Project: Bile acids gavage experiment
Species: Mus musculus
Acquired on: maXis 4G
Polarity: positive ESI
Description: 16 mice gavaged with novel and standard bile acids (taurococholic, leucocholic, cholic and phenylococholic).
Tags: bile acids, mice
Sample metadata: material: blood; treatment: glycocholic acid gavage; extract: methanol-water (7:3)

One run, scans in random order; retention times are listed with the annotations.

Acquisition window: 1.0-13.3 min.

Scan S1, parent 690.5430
89.065 9
108.092 5
123.030 6
133.092 11
147.102 5 C7H15O3+
184.073 100
185.075 6
191.135 9
199.093 8
203.157 5
205.150 5
215.139 5
291.118 8
291.165 7
307.157 7
339.288 15 C21H39O3+
352.873 6
432.277 6
Level 3: PC O-30:1 | C38H76NO7P | [M+H]+. Sum composition; the individual chains are not resolved. Observed at 9.34 min.

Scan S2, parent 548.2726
86.102 4
119.087 5 C9H11+
125.004 4
129.071 3
131.088 3
133.107 7
145.102 4
184.074 100
185.078 25
186.077 10
203.183 6
361.273 9
The ion is C27H44NNaO7P+. Likely class: Glycerophospholipids. This ion alone may not settle the call. Observed at 6.31 min.

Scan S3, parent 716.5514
95.089 4
103.077 4
133.089 9
147.102 6 C7H15O3+
169.124 4
173.122 3
177.114 15
184.075 100
185.077 7
191.128 7 C9H19O4+
195.115 3
203.173 5
207.105 4
213.110 4
226.949 4
227.125 3
235.159 4
237.162 4
243.120 3
279.293 3
329.189 3
385.189 3
431.255 4
563.357 3
577.516 15
578.518 4
651.388 3
Lipid: PC O-32:2 (C40H78NO7P, [M+H]+). Observed at 9.53 min.

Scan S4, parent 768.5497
86.101 4
117.070 4 C9H9+
120.950 4
146.956 5
146.983 6
164.009 12
184.073 100
185.078 12
187.153 4
195.009 4
209.078 7
211.091 8
220.136 5
226.953 7
291.168 4
337.169 5
341.307 13 C21H41O3+
356.071 4
365.178 4
401.223 9 C24H34O3P+
563.501 9 C36H67O4+
585.472 6
587.472 6
596.946 4
625.517 6
627.534 40 C41H71O4+
628.544 20 C37H75NO4P+
723.475 7
The ion is C43H79NO8P+. Likely class: Glycerophospholipids. Observed at 13.13 min.

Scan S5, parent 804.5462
86.101 4
104.111 13
133.105 4
146.983 12 C4H4O4P+
163.153 5
184.075 100
270.971 4
296.907 4
313.275 4
372.237 5
373.130 3
416.325 4
437.244 4
463.203 4
487.268 11
488.279 4
503.366 5 C31H52O3P+
546.354 24 C28H53NO7P+
547.349 7
621.489 10
622.495 7
745.448 3
746.487 4
804.547 5 C46H79NO8P+ precursor
C46H79NO8P+; most likely C46H78NO8P as [M+H]+. No structure assigned. Likely class: Glycerophospholipids. Observed at 7.28 min.

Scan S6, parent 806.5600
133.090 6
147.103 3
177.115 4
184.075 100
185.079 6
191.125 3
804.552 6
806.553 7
phosphatidylcholine; PC 38:6; C46H80NO8P; [M+H]+. Observed at 8.63 min.

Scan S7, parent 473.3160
121.103 5
135.010 14
161.061 5
173.036 8 C7H10O3P+
185.894 5
229.089 8
249.069 36
250.073 13
305.128 88 C17H22O3P+
306.129 16
325.240 8
361.192 100 C21H30O3P+
362.195 18
417.250 15
C29H46O3P+; most likely C29H45O3P as [M+H]+. No structure assigned. Likely class: Benzene and substituted derivatives. Observed at 9.57 min.
Chance of each structure for C29H45O3P [M+H]+: CC(C)(C)c1ccc(OP(C)(=O)Oc2ccc(C(C)(C)C)cc2C(C)(C)C)c(C(C)(C)C)c1 0.25; bis(2,4-ditert-butylphenyl) methyl phosphite, COP(Oc1ccc(C(C)(C)C)cc1C(C)(C)C)Oc1ccc(C(C)(C)C)cc1C(C)(C)C 0.14; Cc1cc(C(C)(C)C)c(OP(O)Oc2ccc(C(C)(C)C)cc2C(C)(C)C)c(C(C)(C)C)c1 0.11; not listed 0.50

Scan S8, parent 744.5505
89.066 3
123.040 3
135.004 3
146.000 6 C4H5NO3P+
164.163 4
184.075 100
191.141 3
207.977 4
295.089 4
317.053 3
354.155 3
603.524 13
604.541 13 C35H75NO4P+
605.540 6
606.535 3
The ion is C41H79NO8P+. Likely class: Glycerophospholipids. Observed at 7.91 min.

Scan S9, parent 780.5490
103.082 4
117.094 3
146.985 17 C4H4O4P+
177.114 4
184.075 100
191.128 4
203.171 5
205.139 3
277.132 3
292.920 3
323.136 3
599.496 10
644.588 3
721.483 13 C41H70O8P+ (C3H9N lost)
723.498 6 C41H72O8P+ (C3H7N lost)
724.508 4
780.552 7 C44H79NO8P+ precursor
[M+H]+ of PC 36:5, C44H78NO8P. Observed at 10.14 min.

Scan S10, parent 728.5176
86.100 4
146.985 12 C4H4O4P+
184.074 100
487.274 7
546.346 11
547.340 7 C28H52O8P+
728.527 3 C40H75NO8P+ precursor
C40H75NO8P+; most likely C40H74NO8P as [M+H]+. No structure assigned. Observed at 7.20 min.

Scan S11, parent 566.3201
86.102 7
104.111 21
125.003 6
146.982 7 C2H5NaO4P+
184.074 100
185.079 6
195.002 6 C3H9NaO6P+
481.223 5
507.245 17
508.250 4
The ion is C28H50NNaO7P+. Likely class: Glycerophospholipids. Observed at 6.54 min.
